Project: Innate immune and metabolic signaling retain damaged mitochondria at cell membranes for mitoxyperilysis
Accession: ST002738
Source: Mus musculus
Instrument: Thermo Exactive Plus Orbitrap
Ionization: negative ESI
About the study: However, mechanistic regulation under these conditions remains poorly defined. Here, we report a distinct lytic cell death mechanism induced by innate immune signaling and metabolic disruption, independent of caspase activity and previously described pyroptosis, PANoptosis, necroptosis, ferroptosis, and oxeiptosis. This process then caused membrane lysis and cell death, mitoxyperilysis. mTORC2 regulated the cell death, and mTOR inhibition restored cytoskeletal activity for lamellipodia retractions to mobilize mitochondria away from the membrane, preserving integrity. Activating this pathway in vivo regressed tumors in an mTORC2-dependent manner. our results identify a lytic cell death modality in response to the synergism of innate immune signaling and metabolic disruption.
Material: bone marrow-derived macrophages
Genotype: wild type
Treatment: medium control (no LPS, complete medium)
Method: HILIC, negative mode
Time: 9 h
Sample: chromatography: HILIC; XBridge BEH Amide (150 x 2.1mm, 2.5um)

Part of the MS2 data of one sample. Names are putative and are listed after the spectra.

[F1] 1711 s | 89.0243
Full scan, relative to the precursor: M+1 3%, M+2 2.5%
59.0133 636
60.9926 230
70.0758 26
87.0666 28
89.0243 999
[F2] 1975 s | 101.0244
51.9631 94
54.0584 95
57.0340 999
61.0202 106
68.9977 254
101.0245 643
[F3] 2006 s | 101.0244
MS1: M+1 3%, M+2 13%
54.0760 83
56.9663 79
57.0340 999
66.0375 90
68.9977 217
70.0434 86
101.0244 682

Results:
F1 (89.0243): The ion is C3H5O3-.
Candidates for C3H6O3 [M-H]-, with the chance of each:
  3-hydroxypropionic acid, O=C(O)CCO, p=0.05
  oxetane-2,2-diol, OC1(O)CCO1, p=0.05
  Methoxyacetic acid, COCC(=O)O, p=0.05
  other, p=0.85
Peak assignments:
  m/z 59.0133 C2H3O2- loss of CH2O
  m/z 60.9926 CHO3- loss of C2H4
  m/z 89.0243 C3H5O3- precursor
F2 (101.0244): The ion is C4H5O3-.
Peak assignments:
  m/z 57.0340 C3H5O- loss of CO2
  m/z 68.9977 C3HO2- loss of CH4O
  m/z 101.0245 C4H5O3- precursor
F3 (101.0244): The ion is C4H5O3-.
Peak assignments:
  m/z 57.0340 C3H5O- loss of CO2
  m/z 68.9977 C3HO2- loss of CH4O
  m/z 101.0244 C4H5O3- precursor
